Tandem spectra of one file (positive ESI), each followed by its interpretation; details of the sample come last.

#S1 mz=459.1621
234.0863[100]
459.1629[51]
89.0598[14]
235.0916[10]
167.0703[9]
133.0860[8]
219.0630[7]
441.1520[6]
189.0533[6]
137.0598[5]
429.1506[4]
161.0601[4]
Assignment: Likely formula C22H28O9 ([M+Na]+, ion C22H28NaO9+). Estimated probability 0.90. Eluted at 2.5 min.
Candidates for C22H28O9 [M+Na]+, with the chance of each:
COc1cc(C(=O)C(CO)Oc2c(OC)cc(CCCO)cc2OC)cc(OC)c1O (in silico), p=17%
none of these, p=83%
Assigned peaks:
89.0598 = C4H9O2+
133.0860 = C6H13O3+
137.0598 = C8H9O2+
161.0601 = C10H9O2+
167.0703 = C9H11O3+
189.0533 = C9H10NaO3+
219.0630 = C10H12NaO4+
234.0863 = C11H15NaO4+•
429.1506 = C21H26NaO8+
441.1520 = C22H26NaO8+
459.1629 = C22H28NaO9+ (precursor)

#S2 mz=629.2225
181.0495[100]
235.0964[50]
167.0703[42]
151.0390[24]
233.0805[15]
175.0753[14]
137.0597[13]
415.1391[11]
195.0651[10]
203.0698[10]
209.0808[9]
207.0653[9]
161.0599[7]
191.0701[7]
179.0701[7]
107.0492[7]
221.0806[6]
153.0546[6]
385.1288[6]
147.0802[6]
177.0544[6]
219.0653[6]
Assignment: Likely formula C32H36O13 ([M+H]+, ion C32H37O13+). Likely class: Furanoid lignans. Estimated probability 0.92. Eluted at 2.7 min.
Assigned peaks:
107.0492 = C7H7O+
137.0597 = C8H9O2+
147.0802 = C10H11O+
151.0390 = C8H7O3+
153.0546 = C8H9O3+
161.0599 = C10H9O2+
167.0703 = C9H11O3+
175.0753 = C11H11O2+
177.0544 = C10H9O3+
179.0701 = C10H11O3+
181.0495 = C9H9O4+
191.0701 = C11H11O3+
195.0651 = C10H11O4+
203.0698 = C12H11O3+
207.0653 = C11H11O4+
209.0808 = C11H13O4+
219.0653 = C12H11O4+
221.0806 = C12H13O4+
233.0805 = C13H13O4+
235.0964 = C13H15O4+
385.1288 = C21H21O7+
415.1391 = C22H23O8+

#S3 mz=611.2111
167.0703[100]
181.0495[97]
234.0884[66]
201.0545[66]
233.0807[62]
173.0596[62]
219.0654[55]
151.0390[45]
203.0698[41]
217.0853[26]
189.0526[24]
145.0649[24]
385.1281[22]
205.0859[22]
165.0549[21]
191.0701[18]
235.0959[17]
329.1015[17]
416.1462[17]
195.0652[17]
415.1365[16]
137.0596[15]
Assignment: Ion formula C32H35O12+; adduct and structure open. Likely class: Furanoid lignans. Estimated probability 0.95. Eluted at 2.7 min.
Assigned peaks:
137.0596 = C8H9O2+
145.0649 = C10H9O+
151.0390 = C8H7O3+
165.0549 = C9H9O3+
167.0703 = C9H11O3+
173.0596 = C11H9O2+
181.0495 = C9H9O4+
191.0701 = C11H11O3+
195.0652 = C10H11O4+
201.0545 = C12H9O3+
203.0698 = C12H11O3+
205.0859 = C12H13O3+
217.0853 = C13H13O3+
219.0654 = C12H11O4+
233.0807 = C13H13O4+
234.0884 = C13H14O4+•
235.0959 = C13H15O4+
329.1015 = C18H17O6+
385.1281 = C21H21O7+
415.1365 = C22H23O8+
416.1462 = C22H24O8+•

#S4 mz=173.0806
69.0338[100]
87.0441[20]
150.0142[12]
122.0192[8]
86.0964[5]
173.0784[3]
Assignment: Ion formula C8H13O4+; adduct and structure open. Estimated probability 0.98. Eluted at 2.7 min.
Assigned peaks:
69.0338 = C4H5O+
87.0441 = C4H7O2+

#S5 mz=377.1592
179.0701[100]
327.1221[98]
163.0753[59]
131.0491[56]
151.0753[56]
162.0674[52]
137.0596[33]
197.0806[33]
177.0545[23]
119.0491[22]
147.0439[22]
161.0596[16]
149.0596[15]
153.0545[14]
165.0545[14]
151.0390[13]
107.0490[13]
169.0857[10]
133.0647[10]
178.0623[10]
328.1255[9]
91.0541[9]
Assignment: Ion formula C20H25O7+; adduct and structure open. Estimated probability 1.00. Eluted at 2.6 min.
Assigned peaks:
91.0541 = C7H7+
107.0490 = C7H7O+
119.0491 = C8H7O+
131.0491 = C9H7O+
133.0647 = C9H9O+
137.0596 = C8H9O2+
147.0439 = C9H7O2+
149.0596 = C9H9O2+
151.0390 = C8H7O3+
151.0753 = C9H11O2+
153.0545 = C8H9O3+
161.0596 = C10H9O2+
162.0674 = C10H10O2+•
163.0753 = C10H11O2+
165.0545 = C9H9O3+
169.0857 = C9H13O3+
177.0545 = C10H9O3+
179.0701 = C10H11O3+
197.0806 = C10H13O4+
327.1221 = C19H19O5+

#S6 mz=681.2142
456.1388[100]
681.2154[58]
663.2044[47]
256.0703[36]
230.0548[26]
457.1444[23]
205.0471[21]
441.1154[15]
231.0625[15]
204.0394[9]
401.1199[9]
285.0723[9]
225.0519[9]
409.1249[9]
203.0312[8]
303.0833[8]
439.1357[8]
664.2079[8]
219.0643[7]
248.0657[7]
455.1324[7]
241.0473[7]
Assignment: Likely formula C33H38O14 ([M+Na]+, ion C33H38NaO14+). Estimated probability 0.96. Eluted at 2.7 min.
Assigned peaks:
203.0312 = C9H8NaO4+
205.0471 = C9H10NaO4+
219.0643 = C12H11O4+
225.0519 = C12H10NaO3+
230.0548 = C11H11NaO4+•
231.0625 = C11H12NaO4+
241.0473 = C12H10NaO4+
256.0703 = C13H13NaO4+•
285.0723 = C14H14NaO5+
303.0833 = C14H16NaO6+
401.1199 = C19H22NaO8+
409.1249 = C21H22NaO7+
439.1357 = C22H24NaO8+
663.2044 = C33H36NaO13+
681.2154 = C33H38NaO14+ (precursor)

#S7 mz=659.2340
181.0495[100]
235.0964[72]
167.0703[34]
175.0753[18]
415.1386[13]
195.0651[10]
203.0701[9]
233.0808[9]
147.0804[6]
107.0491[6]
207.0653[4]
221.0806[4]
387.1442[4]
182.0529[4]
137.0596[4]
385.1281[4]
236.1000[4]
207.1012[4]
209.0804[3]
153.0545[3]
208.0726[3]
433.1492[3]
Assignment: Likely formula C33H38O14 ([M+H]+, ion C33H39O14+). Likely class: Furanoid lignans. Estimated probability 0.95. Eluted at 2.7 min.
Assigned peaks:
107.0491 = C7H7O+
147.0804 = C10H11O+
167.0703 = C9H11O3+
175.0753 = C11H11O2+
181.0495 = C9H9O4+
195.0651 = C10H11O4+
203.0701 = C12H11O3+
207.0653 = C11H11O4+
221.0806 = C12H13O4+
233.0808 = C13H13O4+
235.0964 = C13H15O4+
387.1442 = C21H23O7+
415.1386 = C22H23O8+

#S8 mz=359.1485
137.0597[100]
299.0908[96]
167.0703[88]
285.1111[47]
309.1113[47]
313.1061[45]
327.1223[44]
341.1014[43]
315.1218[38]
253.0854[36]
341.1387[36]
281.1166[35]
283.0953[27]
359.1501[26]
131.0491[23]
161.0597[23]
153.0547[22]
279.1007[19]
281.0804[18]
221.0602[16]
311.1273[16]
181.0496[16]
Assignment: Likely formula C20H22O6 ([M+H]+, ion C20H23O6+). Estimated probability 0.84. Eluted at 2.6 min.
Candidates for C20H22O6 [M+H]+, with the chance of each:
Dehydrodiconiferyl alcohol, COc1cc(C2Oc3c(OC)cc(C=CCO)cc3C2CO)ccc1O, p=30%
COc1cc(C2Oc3cc(C=CCO)cc(OC)c3C2CO)ccc1O, p=7%
COc1cc(C2Oc3c(ccc(C=CCO)c3OC)C2CO)ccc1O (in silico), p=3%
none of these, p=60%
Assigned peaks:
131.0491 = C9H7O+
137.0597 = C8H9O2+
153.0547 = C8H9O3+
161.0597 = C10H9O2+
167.0703 = C9H11O3+
181.0496 = C9H9O4+
253.0854 = C16H13O3+
279.1007 = C18H15O3+
281.0804 = C17H13O4+
281.1166 = C18H17O3+
283.0953 = C17H15O4+
285.1111 = C17H17O4+
299.0908 = C17H15O5+
309.1113 = C19H17O4+
311.1273 = C19H19O4+
313.1061 = C18H17O5+
315.1218 = C18H19O5+
327.1223 = C19H19O5+
341.1387 = C20H21O5+
359.1501 = C20H23O6+ (precursor)

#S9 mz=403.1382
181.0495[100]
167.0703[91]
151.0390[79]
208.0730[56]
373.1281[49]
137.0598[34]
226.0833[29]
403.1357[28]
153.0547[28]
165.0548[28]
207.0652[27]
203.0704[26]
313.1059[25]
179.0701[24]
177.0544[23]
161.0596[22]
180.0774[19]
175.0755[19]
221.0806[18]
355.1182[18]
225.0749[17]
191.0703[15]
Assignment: Ion formula C21H23O8+; adduct and structure open. Estimated probability 0.99. Eluted at 2.7 min.
Assigned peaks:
137.0598 = C8H9O2+
151.0390 = C8H7O3+
153.0547 = C8H9O3+
161.0596 = C10H9O2+
165.0548 = C9H9O3+
167.0703 = C9H11O3+
175.0755 = C11H11O2+
177.0544 = C10H9O3+
179.0701 = C10H11O3+
180.0774 = C10H12O3+•
181.0495 = C9H9O4+
191.0703 = C11H11O3+
203.0704 = C12H11O3+
207.0652 = C11H11O4+
208.0730 = C11H12O4+•
221.0806 = C12H13O4+
225.0749 = C11H13O5+
226.0833 = C11H14O5+•
313.1059 = C18H17O5+
355.1182 = C20H19O6+
373.1281 = C20H21O7+
403.1357 = C21H23O8+ (precursor)

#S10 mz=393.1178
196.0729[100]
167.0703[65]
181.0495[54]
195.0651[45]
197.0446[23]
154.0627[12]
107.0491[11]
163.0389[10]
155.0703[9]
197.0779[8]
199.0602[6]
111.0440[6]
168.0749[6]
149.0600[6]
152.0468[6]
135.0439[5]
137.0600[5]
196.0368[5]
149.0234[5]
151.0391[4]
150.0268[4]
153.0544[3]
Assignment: Likely formula C19H20O9 ([M+H]+, ion C19H21O9+). Estimated probability 0.96. Eluted at 2.7 min.
Candidates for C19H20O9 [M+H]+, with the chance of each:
COc1cc(C(=O)COc2c(OC)cc(C(=O)O)cc2OC)cc(OC)c1O (in silico), p=11%
none of these, p=89%
Assigned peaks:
107.0491 = C7H7O+
111.0440 = C6H7O2+
135.0439 = C8H7O2+
137.0600 = C8H9O2+
149.0234 = C8H5O3+
149.0600 = C9H9O2+
151.0391 = C8H7O3+
154.0627 = C8H10O3+•
155.0703 = C8H11O3+
163.0389 = C9H7O3+
167.0703 = C9H11O3+
181.0495 = C9H9O4+
195.0651 = C10H11O4+
196.0729 = C10H12O4+•
197.0446 = C9H9O5+
199.0602 = C9H11O5+

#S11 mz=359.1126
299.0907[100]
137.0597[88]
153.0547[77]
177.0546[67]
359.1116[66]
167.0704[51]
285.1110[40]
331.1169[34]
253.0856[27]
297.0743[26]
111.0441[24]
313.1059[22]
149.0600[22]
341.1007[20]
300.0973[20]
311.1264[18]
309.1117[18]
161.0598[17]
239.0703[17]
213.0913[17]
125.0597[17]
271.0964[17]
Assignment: Ion formula C19H19O7+; adduct and structure open. Estimated probability 0.98. Eluted at 2.7 min.
Assigned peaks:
111.0441 = C6H7O2+
125.0597 = C7H9O2+
137.0597 = C8H9O2+
149.0600 = C9H9O2+
153.0547 = C8H9O3+
161.0598 = C10H9O2+
167.0704 = C9H11O3+
177.0546 = C10H9O3+
213.0913 = C14H13O2+
239.0703 = C15H11O3+
253.0856 = C16H13O3+
271.0964 = C16H15O4+
285.1110 = C17H17O4+
297.0743 = C17H13O5+
299.0907 = C17H15O5+
300.0973 = C17H16O5+•
313.1059 = C18H17O5+
331.1169 = C18H19O6+
341.1007 = C19H17O6+
359.1116 = C19H19O7+ (precursor)

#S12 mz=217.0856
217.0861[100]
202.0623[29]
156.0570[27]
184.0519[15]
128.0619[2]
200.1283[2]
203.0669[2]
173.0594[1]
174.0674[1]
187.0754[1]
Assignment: Ion formula C13H13O3+; adduct and structure open. Estimated probability 1.00. Eluted at 2.5 min.
Candidates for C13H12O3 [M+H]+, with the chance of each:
COc1ccc2ccccc(=O)c2c1OC (in silico), p=14%
none of these, p=86%
Assigned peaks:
156.0570 = C11H8O+•
173.0594 = C11H9O2+
184.0519 = C12H8O2+•
202.0623 = C12H10O3+•
217.0861 = C13H13O3+ (precursor)

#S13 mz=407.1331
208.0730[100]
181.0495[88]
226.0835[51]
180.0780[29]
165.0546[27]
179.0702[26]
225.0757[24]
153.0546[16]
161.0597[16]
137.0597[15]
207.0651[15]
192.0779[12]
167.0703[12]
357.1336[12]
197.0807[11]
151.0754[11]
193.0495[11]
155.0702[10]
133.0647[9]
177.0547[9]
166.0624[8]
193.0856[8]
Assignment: Likely formula C20H22O9 ([M+H]+, ion C20H23O9+). Estimated probability 0.95. Eluted at 2.6 min.
Candidates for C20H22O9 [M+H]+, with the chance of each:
COc1cc(C(=O)C(CO)Oc2c(OC)cc(C=O)cc2OC)cc(OC)c1O (in silico), p=13%
none of these, p=87%
Assigned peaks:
133.0647 = C9H9O+
137.0597 = C8H9O2+
151.0754 = C9H11O2+
153.0546 = C8H9O3+
155.0702 = C8H11O3+
161.0597 = C10H9O2+
165.0546 = C9H9O3+
167.0703 = C9H11O3+
177.0547 = C10H9O3+
179.0702 = C10H11O3+
180.0780 = C10H12O3+•
181.0495 = C9H9O4+
192.0779 = C11H12O3+•
193.0495 = C10H9O4+
193.0856 = C11H13O3+
197.0807 = C10H13O4+
207.0651 = C11H11O4+
208.0730 = C11H12O4+•
225.0757 = C11H13O5+
226.0835 = C11H14O5+•

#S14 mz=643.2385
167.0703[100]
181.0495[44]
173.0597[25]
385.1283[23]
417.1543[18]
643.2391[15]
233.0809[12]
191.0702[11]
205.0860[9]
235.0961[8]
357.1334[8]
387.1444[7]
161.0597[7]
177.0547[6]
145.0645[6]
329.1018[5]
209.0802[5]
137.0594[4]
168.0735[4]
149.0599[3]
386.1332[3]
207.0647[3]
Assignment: Ion formula C33H39O13+; adduct and structure open. Likely class: Furanoid lignans. Estimated probability 1.00. Eluted at 2.5 min.
Assigned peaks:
137.0594 = C8H9O2+
145.0645 = C10H9O+
161.0597 = C10H9O2+
167.0703 = C9H11O3+
173.0597 = C11H9O2+
177.0547 = C10H9O3+
181.0495 = C9H9O4+
191.0702 = C11H11O3+
205.0860 = C12H13O3+
209.0802 = C11H13O4+
233.0809 = C13H13O4+
235.0961 = C13H15O4+
329.1018 = C18H17O6+
357.1334 = C20H21O6+
385.1283 = C21H21O7+
387.1444 = C21H23O7+
417.1543 = C22H25O8+
643.2391 = C33H39O13+ (precursor)

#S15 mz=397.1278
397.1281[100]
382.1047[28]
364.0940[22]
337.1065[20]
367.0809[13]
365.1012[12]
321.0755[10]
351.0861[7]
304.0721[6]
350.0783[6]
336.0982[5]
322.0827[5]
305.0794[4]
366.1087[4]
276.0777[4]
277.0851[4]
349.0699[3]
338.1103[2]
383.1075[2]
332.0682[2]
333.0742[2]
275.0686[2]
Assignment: Likely formula C22H20O7 ([M+H]+, ion C22H21O7+). Estimated probability 0.95. Eluted at 2.7 min.
Assigned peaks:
275.0686 = C18H11O3+
276.0777 = C18H12O3+•
277.0851 = C18H13O3+
304.0721 = C19H12O4+•
305.0794 = C19H13O4+
321.0755 = C19H13O5+
322.0827 = C19H14O5+•
333.0742 = C20H13O5+
336.0982 = C20H16O5+•
337.1065 = C20H17O5+
349.0699 = C20H13O6+
350.0783 = C20H14O6+•
351.0861 = C20H15O6+
364.0940 = C21H16O6+•
365.1012 = C21H17O6+
366.1087 = C21H18O6+•
367.0809 = C20H15O7+
382.1047 = C21H18O7+•
397.1281 = C22H21O7+ (precursor)

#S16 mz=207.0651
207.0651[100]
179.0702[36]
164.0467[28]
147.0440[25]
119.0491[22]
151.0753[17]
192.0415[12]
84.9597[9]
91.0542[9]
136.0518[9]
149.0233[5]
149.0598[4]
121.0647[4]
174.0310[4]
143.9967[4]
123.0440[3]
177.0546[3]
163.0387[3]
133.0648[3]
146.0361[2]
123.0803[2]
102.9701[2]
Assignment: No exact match. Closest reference: 3,4-Dimethoxycinnamic acid, COc1ccc(C=CC(=O)O)cc1OC ([M+H-H2O]+ 191.0703), shifted by +15.9949 (+O). Ion formula C11H11O4+. Treat the relationship as a lead only. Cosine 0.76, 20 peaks. Eluted at 2.6 min.
Assigned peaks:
91.0542 = C7H7+
119.0491 = C8H7O+
121.0647 = C8H9O+
123.0440 = C7H7O2+
133.0648 = C9H9O+
136.0518 = C8H8O2+•
147.0440 = C9H7O2+
149.0233 = C8H5O3+
149.0598 = C9H9O2+
151.0753 = C9H11O2+
163.0387 = C9H7O3+
164.0467 = C9H8O3+•
177.0546 = C10H9O3+
179.0702 = C10H11O3+
192.0415 = C10H8O4+•
207.0651 = C11H11O4+ (precursor)

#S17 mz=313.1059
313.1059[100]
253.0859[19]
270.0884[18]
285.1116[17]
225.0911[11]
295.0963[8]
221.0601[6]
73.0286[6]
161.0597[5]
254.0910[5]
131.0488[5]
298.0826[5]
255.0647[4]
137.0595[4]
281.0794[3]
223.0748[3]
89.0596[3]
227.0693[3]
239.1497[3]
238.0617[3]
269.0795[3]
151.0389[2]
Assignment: Likely formula C18H16O5 ([M+H]+, ion C18H17O5+). Estimated probability 0.93. Eluted at 2.5 min.
Candidates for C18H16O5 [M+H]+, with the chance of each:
COc1cc(-c2oc3c(OC)cc(C=O)cc3c2C)ccc1O (in silico), p=17%
4-[5-(4-hydroxy-3-methoxyphenyl)furan-2-yl]-2-methoxyphenol, COc1cc(-c2ccc(-c3ccc(O)c(OC)c3)o2)ccc1O, p=5%
5-[5-(3-hydroxy-4-methoxyphenyl)furan-2-yl]-2-methoxyphenol, COc1ccc(-c2ccc(-c3ccc(OC)c(O)c3)o2)cc1O, p=4%
none of these, p=74%
Assigned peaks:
73.0286 = C3H5O2+
131.0488 = C9H7O+
137.0595 = C8H9O2+
151.0389 = C8H7O3+
161.0597 = C10H9O2+
221.0601 = C15H9O2+
223.0748 = C15H11O2+
225.0911 = C15H13O2+
227.0693 = C14H11O3+
238.0617 = C15H10O3+•
253.0859 = C16H13O3+
255.0647 = C15H11O4+
269.0795 = C16H13O4+
270.0884 = C16H14O4+•
281.0794 = C17H13O4+
285.1116 = C17H17O4+
295.0963 = C18H15O4+
298.0826 = C17H14O5+•
313.1059 = C18H17O5+ (precursor)

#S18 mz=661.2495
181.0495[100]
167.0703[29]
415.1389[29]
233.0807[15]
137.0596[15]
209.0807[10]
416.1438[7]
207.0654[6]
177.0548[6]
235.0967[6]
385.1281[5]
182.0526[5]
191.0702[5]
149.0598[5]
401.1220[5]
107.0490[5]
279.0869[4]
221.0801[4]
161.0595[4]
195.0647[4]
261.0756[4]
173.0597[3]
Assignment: Likely formula C33H40O14 ([M+H]+, ion C33H41O14+). Likely class: Furanoid lignans. Estimated probability 0.98. Eluted at 2.6 min.
Assigned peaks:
107.0490 = C7H7O+
137.0596 = C8H9O2+
149.0598 = C9H9O2+
161.0595 = C10H9O2+
167.0703 = C9H11O3+
177.0548 = C10H9O3+
181.0495 = C9H9O4+
191.0702 = C11H11O3+
207.0654 = C11H11O4+
209.0807 = C11H13O4+
221.0801 = C12H13O4+
233.0807 = C13H13O4+
235.0967 = C13H15O4+
279.0869 = C14H15O6+
385.1281 = C21H21O7+
401.1220 = C21H21O8+
415.1389 = C22H23O8+

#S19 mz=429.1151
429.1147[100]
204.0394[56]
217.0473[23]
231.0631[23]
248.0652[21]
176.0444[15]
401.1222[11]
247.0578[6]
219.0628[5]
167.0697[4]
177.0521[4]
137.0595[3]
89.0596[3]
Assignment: Likely formula C20H22O9 ([M+Na]+, ion C20H22NaO9+). Estimated probability 0.97. Eluted at 2.6 min.
Candidates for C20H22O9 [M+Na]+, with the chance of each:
COc1cc(C(=O)C(CO)Oc2c(OC)cc(C=O)cc2OC)cc(OC)c1O (in silico), p=15%
none of these, p=85%
Assigned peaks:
89.0596 = C4H9O2+
137.0595 = C8H9O2+
167.0697 = C9H11O3+
176.0444 = C8H9NaO3+•
177.0521 = C8H10NaO3+
204.0394 = C9H9NaO4+•
217.0473 = C10H10NaO4+
219.0628 = C10H12NaO4+
231.0631 = C11H12NaO4+
247.0578 = C11H12NaO5+
248.0652 = C11H13NaO5+•
401.1222 = C19H22NaO8+
429.1147 = C20H22NaO9+ (precursor)

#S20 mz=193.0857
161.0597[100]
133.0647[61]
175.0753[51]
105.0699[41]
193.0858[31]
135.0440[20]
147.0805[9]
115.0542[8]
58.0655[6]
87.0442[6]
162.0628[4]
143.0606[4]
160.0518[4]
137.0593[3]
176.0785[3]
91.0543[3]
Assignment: Ion formula C11H13O3+; adduct and structure open. Likely class: Phenols. Estimated probability 1.00. Eluted at 2.5 min.
Assigned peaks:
87.0442 = C4H7O2+
105.0699 = C8H9+
115.0542 = C9H7+
133.0647 = C9H9O+
135.0440 = C8H7O2+
147.0805 = C10H11O+
161.0597 = C10H9O2+
175.0753 = C11H11O2+
193.0858 = C11H13O3+ (precursor)

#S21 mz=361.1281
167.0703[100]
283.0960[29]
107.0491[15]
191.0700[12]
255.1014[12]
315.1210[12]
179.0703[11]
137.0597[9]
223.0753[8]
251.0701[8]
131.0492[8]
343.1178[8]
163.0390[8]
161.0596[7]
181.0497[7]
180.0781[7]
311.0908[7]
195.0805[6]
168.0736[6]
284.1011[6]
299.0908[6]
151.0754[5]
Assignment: Ion formula C19H21O7+; adduct and structure open. Estimated probability 1.00. Eluted at 2.6 min.
Assigned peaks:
107.0491 = C7H7O+
131.0492 = C9H7O+
137.0597 = C8H9O2+
151.0754 = C9H11O2+
161.0596 = C10H9O2+
163.0390 = C9H7O3+
167.0703 = C9H11O3+
179.0703 = C10H11O3+
181.0497 = C9H9O4+
191.0700 = C11H11O3+
195.0805 = C14H11O+
223.0753 = C15H11O2+
251.0701 = C16H11O3+
255.1014 = C16H15O3+
283.0960 = C17H15O4+
299.0908 = C17H15O5+
311.0908 = C18H15O5+
315.1210 = C18H19O5+
343.1178 = C19H19O6+

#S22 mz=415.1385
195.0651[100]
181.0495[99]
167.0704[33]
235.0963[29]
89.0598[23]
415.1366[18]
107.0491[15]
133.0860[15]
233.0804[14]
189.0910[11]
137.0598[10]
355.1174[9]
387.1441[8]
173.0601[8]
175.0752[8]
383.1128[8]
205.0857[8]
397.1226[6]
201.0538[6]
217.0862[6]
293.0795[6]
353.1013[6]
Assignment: Ion formula C22H23O8+; adduct and structure open. Estimated probability 0.97. Eluted at 2.6 min.
Assigned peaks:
89.0598 = C4H9O2+
107.0491 = C7H7O+
133.0860 = C6H13O3+
137.0598 = C8H9O2+
167.0704 = C9H11O3+
173.0601 = C11H9O2+
175.0752 = C11H11O2+
181.0495 = C9H9O4+
189.0910 = C12H13O2+
195.0651 = C10H11O4+
201.0538 = C12H9O3+
205.0857 = C12H13O3+
217.0862 = C13H13O3+
233.0804 = C13H13O4+
235.0963 = C13H15O4+
293.0795 = C18H13O4+
353.1013 = C20H17O6+
355.1174 = C20H19O6+
383.1128 = C21H19O7+
387.1441 = C21H23O7+
415.1366 = C22H23O8+ (precursor)

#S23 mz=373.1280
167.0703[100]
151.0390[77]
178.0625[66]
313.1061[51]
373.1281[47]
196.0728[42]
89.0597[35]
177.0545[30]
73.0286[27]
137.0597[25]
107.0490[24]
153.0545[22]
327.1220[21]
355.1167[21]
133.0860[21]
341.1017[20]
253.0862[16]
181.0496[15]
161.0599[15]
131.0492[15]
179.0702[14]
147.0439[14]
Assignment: Ion formula C20H21O7+; adduct and structure open. Estimated probability 0.97. Eluted at 2.7 min.
Assigned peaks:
73.0286 = C3H5O2+
89.0597 = C4H9O2+
107.0490 = C7H7O+
131.0492 = C9H7O+
133.0860 = C6H13O3+
137.0597 = C8H9O2+
147.0439 = C9H7O2+
151.0390 = C8H7O3+
153.0545 = C8H9O3+
161.0599 = C10H9O2+
167.0703 = C9H11O3+
177.0545 = C10H9O3+
178.0625 = C10H10O3+•
179.0702 = C10H11O3+
181.0496 = C9H9O4+
196.0728 = C10H12O4+•
253.0862 = C16H13O3+
313.1061 = C18H17O5+
327.1220 = C19H19O5+
341.1017 = C19H17O6+
355.1167 = C20H19O6+
373.1281 = C20H21O7+ (precursor)

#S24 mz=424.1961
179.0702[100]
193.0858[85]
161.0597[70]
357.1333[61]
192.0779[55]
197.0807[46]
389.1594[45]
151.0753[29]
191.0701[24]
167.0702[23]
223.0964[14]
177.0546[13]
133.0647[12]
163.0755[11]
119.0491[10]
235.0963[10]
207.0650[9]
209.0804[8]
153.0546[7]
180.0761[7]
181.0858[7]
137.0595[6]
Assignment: Likely formula C21H26O8 ([M+NH4]+, ion C21H30NO8+). Estimated probability 0.98. Eluted at 2.6 min.
Candidates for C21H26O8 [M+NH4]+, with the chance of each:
COc1cc(C2Oc3cc(CCCO)cc(OC)c3OC2CO)cc(OC)c1O (in silico), p=19%
COc1cc(C(O)C(CO)Oc2c(OC)cc(C=CCO)cc2OC)ccc1O, p=3%
none of these, p=78%
Assigned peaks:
119.0491 = C8H7O+
133.0647 = C9H9O+
137.0595 = C8H9O2+
151.0753 = C9H11O2+
153.0546 = C8H9O3+
161.0597 = C10H9O2+
163.0755 = C10H11O2+
167.0702 = C9H11O3+
177.0546 = C10H9O3+
179.0702 = C10H11O3+
181.0858 = C10H13O3+
191.0701 = C11H11O3+
192.0779 = C11H12O3+•
193.0858 = C11H13O3+
197.0807 = C10H13O4+
207.0650 = C11H11O4+
209.0804 = C11H13O4+
223.0964 = C12H15O4+
235.0963 = C13H15O4+
357.1333 = C20H21O6+
389.1594 = C21H25O7+

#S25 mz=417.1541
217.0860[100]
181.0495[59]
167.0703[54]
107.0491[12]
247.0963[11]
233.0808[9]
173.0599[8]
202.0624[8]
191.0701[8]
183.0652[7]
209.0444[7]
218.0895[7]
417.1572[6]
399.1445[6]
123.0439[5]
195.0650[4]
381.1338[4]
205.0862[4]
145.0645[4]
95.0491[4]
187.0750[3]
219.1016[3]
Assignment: Ion formula C22H25O8+; adduct and structure open. Likely class: Furanoid lignans. Estimated probability 0.95. Eluted at 2.5 min.
Candidates, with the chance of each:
Ciwujiatone, COc1cc(C(=O)C2COC(c3cc(OC)c(O)c(OC)c3)C2CO)cc(OC)c1O as [M+H-H2O]+, p=24%
COc1cc(C2OCC3C(c4cc(OC)c5c(c4)OCO5)OCC23)cc(OC)c1O as [M+H]+, p=14%
COc1cc(C2OCC3C(c4cc(OC)c(O)c(OC)c4)OCC23)cc(C=O)c1O as [M+H]+, p=7%
none of these, p=55%
Assigned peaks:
107.0491 = C7H7O+
123.0439 = C7H7O2+
167.0703 = C9H11O3+
173.0599 = C11H9O2+
181.0495 = C9H9O4+
183.0652 = C9H11O4+
191.0701 = C11H11O3+
195.0650 = C10H11O4+
205.0862 = C12H13O3+
209.0444 = C10H9O5+
217.0860 = C13H13O3+
233.0808 = C13H13O4+
247.0963 = C14H15O4+
381.1338 = C22H21O6+
399.1445 = C22H23O7+
417.1572 = C22H25O8+ (precursor)

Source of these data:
Source given for the study: environmental samples
Instrument: Q Exactive
Preparation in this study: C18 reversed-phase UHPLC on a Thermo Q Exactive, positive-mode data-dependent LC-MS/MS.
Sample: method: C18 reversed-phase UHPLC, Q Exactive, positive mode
Project: EMP 500 Metabolomics
